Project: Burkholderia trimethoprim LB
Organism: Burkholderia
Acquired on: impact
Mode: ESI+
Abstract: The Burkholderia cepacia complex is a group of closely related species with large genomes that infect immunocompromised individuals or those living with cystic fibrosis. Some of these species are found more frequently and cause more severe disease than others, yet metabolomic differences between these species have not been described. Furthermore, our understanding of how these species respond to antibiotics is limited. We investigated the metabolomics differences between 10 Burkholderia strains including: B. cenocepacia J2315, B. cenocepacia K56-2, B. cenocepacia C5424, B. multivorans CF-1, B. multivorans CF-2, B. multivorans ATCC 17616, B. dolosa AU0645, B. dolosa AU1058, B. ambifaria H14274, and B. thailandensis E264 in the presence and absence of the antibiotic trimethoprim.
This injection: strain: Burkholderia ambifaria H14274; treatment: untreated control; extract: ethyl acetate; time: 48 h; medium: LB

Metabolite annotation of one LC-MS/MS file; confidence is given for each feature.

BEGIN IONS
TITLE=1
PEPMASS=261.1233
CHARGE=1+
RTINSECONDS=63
70.0651 209 C4H8N+ pyrrolinium (proline/pyrrolidine immonium)
91.0542 63 C7H7+ benzyl/tropylium
98.0602 99 C5H8NO+ (loss of C9H9NO2)
107.0491 578 C7H7O+ hydroxybenzyl
108.0524 45
113.0711 80 C5H9N2O+ (loss of C9H8O2)
119.0490 67 C8H7O+ (loss of C6H10N2O2)
136.0760 516 C8H10NO+ tyrosine immonium
137.0784 41
147.0444 36 C9H7O2+ (loss of C5H10N2O)
153.0663 22 C7H9N2O2+ (loss of C7H8O)
154.0742 181 C7H10N2O2+•
155.0814 135 C7H11N2O2+ (loss of C7H6O)
233.1285 43 C13H17N2O2+ (loss of CO)
259.1154 36
261.1236 999 C14H17N2O3+ (precursor)
END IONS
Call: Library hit: cyclo(tyrosyl-prolyl); C14H16N2O3; [M+H]+; O=C1C(Cc2ccc(O)cc2)N=C(O)C2CCCN12. (Organic acids and derivatives > Carboxylic acids and derivatives)

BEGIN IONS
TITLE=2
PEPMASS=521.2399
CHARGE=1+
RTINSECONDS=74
70.0649 84 C4H8N+
107.0493 59 C7H7O+
136.0758 125 C8H10NO+
155.0818 50 C7H11N2O2+
259.1157 253 C10H17N3O5+•
260.1188 63
261.1237 999 C14H17N2O3+
262.1261 164
264.1320 69
END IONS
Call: The ion is C28H33N4O6+. Class: Carboxylic acids and derivatives. Confidence 1.00.

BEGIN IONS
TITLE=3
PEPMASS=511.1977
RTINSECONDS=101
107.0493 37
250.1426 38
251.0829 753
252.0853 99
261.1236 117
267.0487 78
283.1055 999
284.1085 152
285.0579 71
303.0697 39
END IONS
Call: Unknown.

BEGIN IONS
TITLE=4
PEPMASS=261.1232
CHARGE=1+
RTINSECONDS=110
70.0649 219 C4H8N+ pyrrolinium (proline/pyrrolidine immonium)
91.0541 78 C7H7+ benzyl/tropylium
96.0444 28
98.0600 142 C5H8NO+ (loss of C9H9NO2)
107.0490 660 C7H7O+ hydroxybenzyl
108.0524 50
113.0711 104 C5H9N2O+ (loss of C9H8O2)
119.0491 76 C8H7O+ (loss of C6H10N2O2)
136.0756 519 C8H10NO+ tyrosine immonium
137.0786 48
147.0444 35 C9H7O2+ (loss of C5H10N2O)
153.0662 23 C7H9N2O2+ (loss of C7H8O)
154.0736 204 C7H10N2O2+•
155.0811 134 C7H11N2O2+ (loss of C7H6O)
188.1071 20 C12H14NO+ (loss of C2H3NO2)
233.1293 49 C13H17N2O2+ (loss of CO)
261.1233 999 C14H17N2O3+ (precursor)
END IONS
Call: [M+H]+ of cyclo(tyrosyl-prolyl) (C14H16N2O3); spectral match. O=C1C(Cc2ccc(O)cc2)N=C(O)C2CCCN12. Compound class: Organic acids and derivatives / Carboxylic acids and derivatives.

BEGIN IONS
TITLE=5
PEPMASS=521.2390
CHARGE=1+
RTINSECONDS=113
70.0649 64 C4H8N+
107.0494 46 C7H7O+
136.0759 135 C8H10NO+
155.0817 47 C7H11N2O2+
261.1235 999 C14H17N2O3+
262.1270 140
END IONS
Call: The ion is C28H33N4O6+. Class: Carboxylic acids and derivatives. Confidence 1.00.

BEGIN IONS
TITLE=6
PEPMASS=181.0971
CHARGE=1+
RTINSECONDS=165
70.0648 171 C4H8N+ (loss of C5H5NO2)
84.0440 67 C4H6NO+ (loss of C5H7NO)
98.0607 49 C5H8NO+ (loss of C4H5NO)
112.0638 28
125.0710 403 C6H9N2O+ (loss of C3H4O)
127.1247 42
155.1180 181
181.0973 999 C9H13N2O2+ (precursor)
END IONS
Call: The ion is C9H13N2O2+. Confidence 0.99.

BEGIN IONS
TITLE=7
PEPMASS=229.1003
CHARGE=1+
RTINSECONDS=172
70.0648 87 C4H8N+ (loss of C6H9NO2S)
84.0443 40
125.0708 373 C6H9N2O+ (loss of C4H8OS)
153.1024 60 C8H13N2O+ (loss of C2H4OS)
181.0970 999 C9H13N2O2+ (loss of CH4S)
182.1003 102
229.1008 57 C10H17N2O2S+ (precursor)
END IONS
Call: The ion is C10H17N2O2S+. Confidence 1.00.

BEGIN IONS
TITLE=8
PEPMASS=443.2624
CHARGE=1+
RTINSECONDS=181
233.1265 999 C11H18N2NaO2+
234.1299 133
251.1363 120 C11H20N2NaO3+ (loss of C11H16N2O)
END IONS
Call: The ion is C22H36N4NaO4+. Confidence 0.97.

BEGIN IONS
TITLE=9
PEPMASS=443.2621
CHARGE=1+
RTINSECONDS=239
198.0527 192 C10H9NNaO2+
233.1263 999 C11H18N2NaO2+
234.1293 102
251.1368 83 C11H20N2NaO3+ (loss of C11H16N2O)
267.1102 115 C14H16N2NaO2+ (loss of C8H20N2O2)
END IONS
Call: The ion is C22H36N4NaO4+. Confidence 0.97.

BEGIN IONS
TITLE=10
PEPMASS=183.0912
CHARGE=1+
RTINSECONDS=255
115.0540 240 C9H7+ (loss of C3H4N2)
116.0573 22
129.0699 8
142.0651 59 C10H8N+ (loss of C2H3N)
156.0804 10 C11H10N+ (loss of HCN)
167.0616 10
168.0681 55 C11H8N2+•
169.0707 7
183.0916 999 C12H11N2+ (precursor)
END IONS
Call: [M+H]+ of C12H10N2: Harman, Cc1nccc2c1[nH]c1ccccc12. Class: Harmala alkaloids. Confidence 0.93.
Chance of each structure for C12H10N2 [M+H]+: Harman, Cc1nccc2c1[nH]c1ccccc12 93%; none of these 7%

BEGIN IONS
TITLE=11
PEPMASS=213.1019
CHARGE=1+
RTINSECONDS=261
70.0648 55 C4H8N+ (loss of C9H5NO)
86.0957 49
98.0593 41 C5H8NO+ (loss of C8H5N)
115.0536 54 C9H7+ (loss of C4H6N2O)
154.0728 35
167.0618 60
195.0910 999 C13H11N2+ (loss of H2O)
196.0944 117
211.1436 260
213.1022 330 C13H13N2O+ (precursor)
END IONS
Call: Likely formula C13H12N2O ([M+H]+, ion C13H13N2O+). Confidence 1.00.
Chance of each structure for C13H12N2O [M+H]+: Cordysinin C, CC(O)c1nccc2c1[nH]c1ccccc12 24%; 2-(9H-beta-Carbolin-1-yl)ethanol, OCCc1nccc2c1[nH]c1ccccc12 17%; 2-(1H-perimidin-2-yl)ethanol, OCCC1=Nc2cccc3cccc(c23)N1 6%; 1-(1H-perimidin-2-yl)ethanol, CC(O)C1=Nc2cccc3cccc(c23)N1 5%; none of these 48%

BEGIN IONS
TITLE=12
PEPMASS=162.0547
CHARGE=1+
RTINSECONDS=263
89.0378 151 C7H5+ (loss of C2H3NO2)
91.0544 74 C7H7+ (loss of C2HNO2)
92.0497 31 C6H6N+ (loss of C3H2O2)
105.0695 29
116.0495 249 C8H6N+ (loss of CH2O2)
117.0524 30
120.0448 70 C7H6NO+ (loss of C2H2O)
138.0558 28
142.0405 57
144.0442 223 C9H6NO+ (loss of H2O)
145.0476 29
151.0463 41
160.0520 107
162.0550 999
END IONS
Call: Likely formula C9H7NO2 ([M+H]+, ion C9H8NO2+). Class: Quinolines and derivatives. Confidence 0.96.

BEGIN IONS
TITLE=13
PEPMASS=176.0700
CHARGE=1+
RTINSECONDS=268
92.0499 29 C6H6N+ (loss of C4H4O2)
103.0542 245 C8H7+ (loss of C2H3NO2)
120.0441 57 C7H6NO+ (loss of C3H4O)
130.0282 46
130.0648 379 C9H8N+ (loss of CH2O2)
131.0682 49
140.0496 50 C10H6N+ (loss of 2 H2O)
158.0594 91 C10H8NO+ (loss of H2O)
176.0706 999 C10H10NO2+ (precursor)
END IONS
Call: Likely formula C10H9NO2 ([M+H]+, ion C10H10NO2+). Class: Quinolines and derivatives. Confidence 1.00.
Chance of each structure for C10H9NO2 [M+H]+: 4-hydroxy-3-methyl-1H-quinolin-2-one, Cc1c(O)c2ccccc2[nH]c1=O 35%; 7-hydroxy-8-methyl-1H-quinolin-2-one, Cc1c(O)ccc2ccc(=O)[nH]c12 3%; none of these 62%

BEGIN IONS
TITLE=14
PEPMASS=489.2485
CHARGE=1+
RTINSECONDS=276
70.0646 62 C4H8N+
120.0806 116 C8H10N+
154.0734 31
217.1335 36
245.1283 999 C14H17N2O2+
246.1314 150
END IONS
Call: The ion is C28H33N4O4+. Class: Carboxylic acids and derivatives. Confidence 1.00.

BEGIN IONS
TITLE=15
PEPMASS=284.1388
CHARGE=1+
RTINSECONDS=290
130.0647 999 C9H8N+ indolylmethyl (quinolinium)
131.0684 109
132.0798 41 C9H10N+ (loss of C7H8N2O2)
159.0903 33
170.0599 74 C11H8NO+ (loss of C5H10N2O)
284.1389 207 C16H18N3O2+ (precursor)
END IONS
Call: [M+H]+, C16H17N3O2, O=C1NC(Cc2c[nH]c3ccccc23)C(=O)N2CCCC12, cyclo(L-Trp-L-Pro) [level 2]. Compound class: Carboxylic acids and derivatives.

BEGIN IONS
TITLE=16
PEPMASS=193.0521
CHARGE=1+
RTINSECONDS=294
103.0542 34
117.0573 45
130.0648 999 C9H8N+ (loss of CH2ClN)
131.0689 100
140.0490 39
156.0683 72
157.0759 721 C10H9N2+ (loss of HCl)
158.0829 608 C10H10N2+•
159.0867 48
193.0523 327 C10H10ClN2+ (precursor)
END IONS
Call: Likely formula C10H9ClN2 ([M+H]+, ion C10H10ClN2+). Confidence 0.99.

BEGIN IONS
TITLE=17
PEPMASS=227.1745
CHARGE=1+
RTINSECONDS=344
69.0698 29
72.0437 74 C3H6NO+ (loss of C9H17NO)
86.0962 773 C5H12N+ (loss of C7H11NO2)
87.0994 46
98.0963 49 C6H12N+ (loss of C6H11NO2)
114.0910 152 C6H12NO+ (loss of C6H11NO)
154.1593 179 C10H20N+ (loss of C2H3NO2)
182.1540 159 C11H20NO+ (loss of CH3NO)
199.1807 179 C11H23N2O+ (loss of CO)
227.1754 999 C12H23N2O2+ (precursor)
END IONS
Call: The ion is C12H23N2O2+. Class: Carboxylic acids and derivatives. Confidence 1.00.

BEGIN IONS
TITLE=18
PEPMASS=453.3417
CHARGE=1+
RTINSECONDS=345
86.0964 165 C5H12N+
114.0909 38
154.1593 79 C10H20N+
182.1532 64 C11H20NO+
199.1806 81 C11H23N2O+
227.1758 999 C12H23N2O2+
228.1776 130
END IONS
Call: The ion is C24H45N4O4+. Class: Carboxylic acids and derivatives. Confidence 1.00.

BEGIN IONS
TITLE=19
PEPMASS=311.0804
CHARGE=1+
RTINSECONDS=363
92.0491 418 C6H6N+
93.0533 43
108.0442 625 C6H6NO+
109.0478 40
127.0502 34 C5H7N2O2+ (loss of C7H8N2O2S)
141.0544 32 C7H9O3+ (loss of C5H6N4OS)
154.0612 94 C6H8N3O2+ (loss of C6H7NO2S)
155.0678 56
156.0113 313 C6H6NO2S+ (loss of C6H9N3O2)
156.0766 918 C6H10N3O2+ (loss of C6H5NO2S)
157.0795 64
173.0586 70
218.0230 44 C6H8N3O4S+ (loss of C6H7N)
245.1036 44 C12H13N4O2+ (loss of H2O2S)
311.0808 999 C12H15N4O4S+ (precursor)
END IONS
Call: Putatively Sulfadimethoxine (C12H14N4O4S, [M+H]+): COc1cc(NS(=O)(=O)c2ccc(N)cc2)nc(OC)n1 The spectrum does not separate it from Sulfadoxine (COc1ncnc(NS(=O)(=O)c2ccc(N)cc2)c1OC). Belongs to Benzene and substituted derivatives.

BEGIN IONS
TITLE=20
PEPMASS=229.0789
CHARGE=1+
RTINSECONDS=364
170.0830 29
173.0290 38
181.0760 100 C12H9N2+ (loss of CH4S)
182.0838 156 C12H10N2+•
183.0876 28
213.0473 25
214.0560 836 C12H10N2S+•
215.0578 100
216.0528 39
229.0791 999 C13H13N2S+ (precursor)
END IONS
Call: Likely formula C13H12N2S ([M+H]+, ion C13H13N2S+). Confidence 0.99.
Chance of each structure for C13H12N2S [M+H]+: 1-methyl-4-methylthio-beta-carboline, CSc1cnc(C)c2[nH]c3ccccc3c12 41%; CSc1ccc2c(c1)[nH]c1c(C)nccc12 (in silico) 3%; CSc1cc2c([nH]c3ccccc32)c(C)n1 (in silico) 3%; none of these 53%

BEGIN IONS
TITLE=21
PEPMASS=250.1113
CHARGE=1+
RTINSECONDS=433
109.0502 31
134.0460 497 C5H4N5+ (loss of C6H12S)
135.0485 34
165.0226 163 C6H5N4S+ (loss of C5H11N)
167.0254 43
182.0493 999 C6H8N5S+ (loss of C5H8)
183.0516 83
184.0455 33
194.0490 89 C7H8N5S+ (loss of C4H8)
250.1121 762 C11H16N5S+ (precursor)
END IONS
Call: Likely formula C11H15N5S ([M+H]+, ion C11H16N5S+). Class: Imidazopyrimidines. Confidence 0.98.
Chance of each structure for C11H15N5S [M+H]+: N-(3-methylbut-2-enyl)-2-methylsulfanyl-7H-purin-6-amine, CSc1nc(NCC=C(C)C)c2[nH]cnc2n1 34%; none of these 66%

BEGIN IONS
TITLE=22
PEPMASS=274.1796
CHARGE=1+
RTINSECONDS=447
144.0810 84 C10H10N+ (loss of C7H14O2)
172.0758 50 C11H10NO+ (loss of C6H14O)
173.0836 847 C11H11NO+•
174.0894 178
184.0759 166
185.0797 26
186.0918 98 C12H12NO+ (loss of C5H12O)
187.0979 41
198.0917 124
199.0986 48
200.1066 46 C13H14NO+ (loss of C4H10O)
212.1079 26
256.1700 842 C17H22NO+ (loss of H2O)
257.1732 162
272.1639 36
274.1802 999 C17H24NO2+ (precursor)
END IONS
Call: Likely formula C17H23NO2 ([M+H]+, ion C17H24NO2+). Class: Quinolines and derivatives. Confidence 1.00.
Chance of each structure for C17H23NO2 [M+H]+: Cc1c(CCCCCCCO)[nH]c2ccccc2c1=O (in silico) 10%; Cc1c(CCCCCC(C)O)[nH]c2ccccc2c1=O (in silico) 3%; none of these 87%

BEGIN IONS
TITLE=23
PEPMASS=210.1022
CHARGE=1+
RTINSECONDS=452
70.0644 70
86.0966 87
98.0592 64
115.0540 85 C9H7+ (loss of C4H5N3)
138.1284 51
140.0485 58 C10H6N+ (loss of C3H6N2)
142.0652 53 C10H8N+ (loss of C3H4N2)
154.0726 44
167.0605 158 C11H7N2+ (loss of C2H5N)
168.0674 51
169.0759 999 C11H9N2+ (loss of C2H3N)
170.0790 101
192.0681 53
193.0757 820 C13H9N2+ (loss of NH3)
194.0792 86
210.1024 151 C13H12N3+ (precursor)
END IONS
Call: The ion is C13H12N3+. Confidence 1.00.

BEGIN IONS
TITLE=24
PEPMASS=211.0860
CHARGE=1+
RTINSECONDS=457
115.0539 42
140.0489 25
166.0657 25 C12H8N+ (loss of CH3NO)
167.0604 120 C11H7N2+ (loss of C2H4O)
168.0674 43
169.0760 634 C11H9N2+ (loss of C2H2O)
170.0796 67
185.0719 20 C11H9N2O+ (loss of C2H2)
192.0683 27
193.0762 501 C13H9N2+ (loss of H2O)
194.0790 70
211.0865 999 C13H11N2O+ (precursor)
END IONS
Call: C13H10N2O, seen as [M+H]+. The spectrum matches 1-acetyl beta carboline, CC(=O)c1nccc2c1[nH]c1ccccc12 (MSI level 2). Stereochemistry is not determined. Compound class: Alkaloids and derivatives > Harmala alkaloids.

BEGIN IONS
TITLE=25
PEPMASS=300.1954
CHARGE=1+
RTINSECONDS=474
144.0811 55 C10H10N+ (loss of C9H16O2)
173.0836 339 C11H11NO+•
174.0883 68
184.0756 117 C12H10NO+ (loss of C7H16O)
186.0917 53 C12H12NO+ (loss of C7H14O)
196.0761 112
197.0834 384 C13H11NO+•
198.0905 247 C13H12NO+ (loss of C6H14O)
199.0968 51
210.0915 194
211.0985 133 C14H13NO+•
212.1063 105 C14H14NO+ (loss of C5H12O)
224.1072 180
225.1142 95
238.1223 36
282.1853 999 C19H24NO+ (loss of H2O)
283.1886 217
300.1954 567 C19H26NO2+ (precursor)
END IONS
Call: Likely formula C19H25NO2 ([M+H]+, ion C19H26NO2+). Class: Quinolines and derivatives. Confidence 0.95.
Chance of each structure for C19H25NO2 [M+H]+: 1-hydroxy-3-methyl-2-[(E)-non-2-enyl]quinolin-4-one, CCCCCCC=CCc1c(C)c(=O)c2ccccc2n1O 30%; 2-[(E)-1-hydroxynon-2-enyl]-3-methyl-1H-quinolin-4-one, CCCCCCC=CC(O)c1[nH]c2ccccc2c(=O)c1C 12%; none of these 58%

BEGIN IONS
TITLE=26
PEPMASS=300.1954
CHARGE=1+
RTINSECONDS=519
109.1011 14
127.1116 17 C8H15O+ (loss of C11H11NO)
146.0962 20 C10H12N+ (loss of C9H14O2)
173.0831 80 C11H11NO+•
174.0911 270 C11H12NO+ (loss of C8H14O)
175.0941 31
181.0129 13
186.0914 392 C12H12NO+ (loss of C7H14O)
187.0952 50
197.0837 31
282.1859 50 C19H24NO+ (loss of H2O)
300.1959 999 C19H26NO2+ (precursor)
END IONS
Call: Likely formula C19H25NO2 ([M+H]+, ion C19H26NO2+). Class: Quinolines and derivatives. Confidence 0.97.
Chance of each structure for C19H25NO2 [M+H]+: 1-hydroxy-3-methyl-2-[(E)-non-2-enyl]quinolin-4-one, CCCCCCC=CCc1c(C)c(=O)c2ccccc2n1O 16%; 1-methyl-2-(8-oxononyl)quinolin-4-one, CC(=O)CCCCCCCc1cc(=O)c2ccccc2n1C 3%; CCCCCCC1OC1Cc1[nH]c2ccccc2c(=O)c1C (in silico) 3%; none of these 78%

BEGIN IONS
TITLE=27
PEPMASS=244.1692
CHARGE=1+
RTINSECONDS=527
159.0676 440 C10H9NO+•
160.0721 59
172.0756 117 C11H10NO+ (loss of C5H12)
173.0827 52 C11H11NO+•
242.1538 19
244.1692 999 C16H22NO+ (precursor)
END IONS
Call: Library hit: HHQ; C16H21NO; [M+H]+; CCCCCCCc1cc(=O)c2ccccc2[nH]1. Belongs to Organoheterocyclic compounds / Quinolines and derivatives.

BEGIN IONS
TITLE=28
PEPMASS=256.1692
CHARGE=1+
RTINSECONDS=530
130.0651 36 C9H8N+ (loss of C8H14O)
144.0808 155 C10H10N+ (loss of C7H12O)
145.0868 45
172.0757 62 C11H10NO+ (loss of C6H12)
173.0833 768 C11H11NO+•
174.0884 127
184.0753 95 C12H10NO+ (loss of C5H12)
186.0908 92 C12H12NO+ (loss of C5H10)
187.0970 32
198.0908 122 C13H12NO+ (loss of C4H10)
199.0961 31
200.1057 50
212.1071 90 C14H14NO+ (loss of C3H8)
256.1694 999 C17H22NO+ (precursor)
END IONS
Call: The ion is C17H22NO+. Class: Quinolines and derivatives. Confidence 1.00.

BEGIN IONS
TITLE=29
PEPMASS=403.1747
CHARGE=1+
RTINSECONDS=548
69.0331 37
91.0546 51 C7H7+
93.0701 36
105.0699 256 C8H9+
119.0490 999 C8H7O+
120.0524 62
121.0646 117 C8H9O+
129.0546 51 C6H9O3+
137.0599 46 C8H9O2+
147.0655 83 C6H11O4+
265.1071 91 C14H17O5+ (loss of C8H10O2)
283.1181 92 C14H19O6+ (loss of C8H8O)
286.0943 43
END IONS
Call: Likely formula C22H26O7 ([M+H]+, ion C22H27O7+). Class: Benzene and substituted derivatives. Confidence 0.96.
Chance of each structure for C22H26O7 [M+H]+: Cc1ccc(C2OC3COC(c4ccc(CO)cc4)OC3C(C(O)CO)O2)cc1 (in silico) 6%; Cc1ccc(C2OCC3OC(c4ccc(CO)cc4)OC(C(O)CO)C3O2)cc1 (in silico) 4%; Cc1ccc(C(=O)OCC(O)C(O)C(O)C2COC(c3ccc(C)cc3)O2)cc1 (in silico) 4%; none of these 86%
